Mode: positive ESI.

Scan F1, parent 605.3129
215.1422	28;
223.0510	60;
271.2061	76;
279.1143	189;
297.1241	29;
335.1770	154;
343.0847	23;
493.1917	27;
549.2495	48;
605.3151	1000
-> C33H50O6P2, [M+H]+: Bis (2,4-di-tert-butylphenyl) pentaerythritol diphosphite or an isomer (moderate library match). CC(C)(C)c1ccc(OP2OCC3(CO2)COP(Oc2ccc(C(C)(C)C)cc2C(C)(C)C)OC3)c(C(C)(C)C)c1. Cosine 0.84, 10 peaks. Retention 431 s.
Peak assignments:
  215.1422 C15H19O+
  223.0510 C11H12O3P+
  271.2061 C19H27O+
  279.1143 C15H20O3P+
  335.1770 C19H28O3P+
  605.3151 C33H51O6P2+ (precursor)

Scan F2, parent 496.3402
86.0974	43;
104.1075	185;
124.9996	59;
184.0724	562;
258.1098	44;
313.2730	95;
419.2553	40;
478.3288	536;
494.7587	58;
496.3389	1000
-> Level 3: LPC 16:0 | C24H50NO7P | [M+H]+. Retention 96 s.
Peak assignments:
  104.1075 C5H14NO+
  124.9996 C2H6O4P+
  184.0724 C5H15NO4P+
  258.1098 C8H21NO6P+
  313.2730 C19H37O3+
  419.2553 C21H40O6P+ (C3H11NO lost)
  478.3288 C24H49NO6P+ (H2O lost)
  496.3389 C24H51NO7P+ (precursor)

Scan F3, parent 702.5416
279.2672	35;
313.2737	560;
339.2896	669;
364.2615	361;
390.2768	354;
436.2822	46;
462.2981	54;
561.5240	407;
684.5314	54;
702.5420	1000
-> C39H77NO7P+; most likely C39H76NO7P as [M+H]+. No structure assigned. Class: Glycerophospholipids. (p = 1.00). Retention 428 s.
Peak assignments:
  279.2672 C19H35O+
  313.2737 C19H37O3+
  339.2896 C21H39O3+
  390.2768 C20H41NO4P+
  436.2822 C21H43NO6P+
  462.2981 C23H45NO6P+
  561.5240 C37H69O3+
  684.5314 C39H75NO6P+ (H2O lost)
  702.5420 C39H77NO7P+ (precursor)

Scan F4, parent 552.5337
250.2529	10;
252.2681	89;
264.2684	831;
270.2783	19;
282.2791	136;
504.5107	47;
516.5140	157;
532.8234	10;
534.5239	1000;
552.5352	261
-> Head-group and chain ions give ceramide: Cer 18:1;O2/17:0, C35H69NO3, [M+H]+. Retention 423 s.
Peak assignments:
  252.2681 C17H34N+
  264.2684 C18H34N+
  282.2791 C18H36NO+
  504.5107 C34H66NO+ (CH4O2 lost)
  516.5140 C35H66NO+ (2 H2O lost)
  534.5239 C35H68NO2+ (H2O lost)
  552.5352 C35H70NO3+ (precursor)

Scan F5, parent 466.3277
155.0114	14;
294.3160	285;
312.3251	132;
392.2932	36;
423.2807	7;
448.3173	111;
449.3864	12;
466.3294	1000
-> C23H49NO6P+; most likely C23H48NO6P as [M+H]+. No structure assigned. (p = 0.98). Retention 173 s.
Peak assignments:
  294.3160 C20H40N+
  312.3251 C20H42NO+
  392.2932 C20H43NO4P+ (C3H6O2 lost)
  448.3173 C23H47NO5P+ (H2O lost)
  466.3294 C23H49NO6P+ (precursor)

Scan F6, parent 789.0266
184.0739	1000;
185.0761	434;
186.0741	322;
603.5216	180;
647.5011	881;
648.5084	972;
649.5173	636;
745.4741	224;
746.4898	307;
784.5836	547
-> No confident match or formula. Retention 386 s.

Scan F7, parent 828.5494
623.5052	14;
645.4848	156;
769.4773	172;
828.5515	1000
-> C46H80NNaO8P+; most likely C46H80NO8P as [M+Na]+. No structure assigned. (p = 0.92). Retention 366 s.
Peak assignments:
  769.4773 C43H71NaO8P+ (C3H9N lost)
  828.5515 C46H80NNaO8P+ (precursor)

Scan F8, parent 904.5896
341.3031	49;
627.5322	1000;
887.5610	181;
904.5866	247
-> C47H87NO13P+; most likely C47H83O13P as [M+NH4]+. No structure assigned. (p = 0.99). Retention 356 s.
Peak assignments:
  341.3031 C21H41O3+
  627.5322 C41H71O4+
  887.5610 C47H84O13P+ (NH3 lost)
  904.5866 C47H87NO13P+ (precursor)

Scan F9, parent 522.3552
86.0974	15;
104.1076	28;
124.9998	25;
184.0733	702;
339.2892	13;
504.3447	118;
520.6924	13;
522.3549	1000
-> lysophosphatidylcholine; LPC 18:1; C26H52NO7P; [M+H]+. Retention 102 s.
Peak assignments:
  104.1076 C5H14NO+
  184.0733 C5H15NO4P+
  504.3447 C26H51NO6P+ (H2O lost)
  522.3549 C26H53NO7P+ (precursor)

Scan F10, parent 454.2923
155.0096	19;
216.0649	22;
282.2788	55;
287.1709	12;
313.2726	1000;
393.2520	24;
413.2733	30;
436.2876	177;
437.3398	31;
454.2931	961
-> lysophosphatidylethanolamine; LPE 16:0; C21H44NO7P; [M+H]+. Retention 94 s.
Peak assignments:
  282.2788 C18H36NO+
  313.2726 C19H37O3+
  454.2931 C21H45NO7P+ (precursor)

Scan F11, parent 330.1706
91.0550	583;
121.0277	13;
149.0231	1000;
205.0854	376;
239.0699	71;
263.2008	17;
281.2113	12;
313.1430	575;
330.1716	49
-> [M+NH4]+ of C19H20O4: Benzyl butyl phthalate, CCCCOC(=O)c1ccccc1C(=O)OCc1ccccc1, or an isomer much like it. (p = 0.99). Retention 63 s.
Candidates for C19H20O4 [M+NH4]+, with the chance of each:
  Benzyl butyl phthalate, CCCCOC(=O)c1ccccc1C(=O)OCc1ccccc1 0.99
  other 0.01
Peak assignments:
  91.0550 C7H7+
  149.0231 C8H5O3+
  205.0854 C12H13O3+
  313.1430 C19H21O4+ (NH3 lost)
  330.1716 C19H24NO4+ (precursor)

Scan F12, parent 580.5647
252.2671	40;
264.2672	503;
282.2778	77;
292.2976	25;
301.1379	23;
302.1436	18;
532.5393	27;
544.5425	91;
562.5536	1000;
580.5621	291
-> Head-group and chain ions give ceramide: Cer 18:1;O2/19:0, C37H73NO3, [M+H]+. Retention 459 s.
Peak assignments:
  264.2672 C18H34N+
  282.2778 C18H36NO+
  544.5425 C37H70NO+ (2 H2O lost)
  562.5536 C37H72NO2+ (H2O lost)
  580.5621 C37H74NO3+ (precursor)

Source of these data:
Sample origin: Mus musculus
Study design: Tibialis anterior muscle from wild type mice and mdx/mTR mice, a model of muscular dystrophy, was profiled by metabolomics and shotgun lipidomics. The two genotype groups (6 mice each) are compared.
Method: positive mode
Material: tibialis anterior skeletal muscle
Genotype: wild type
Project: Metabolomics Workbench ST000753 - GNPS - Comparison of the metabolome and lipidome of wild type and mdx/mTR mice
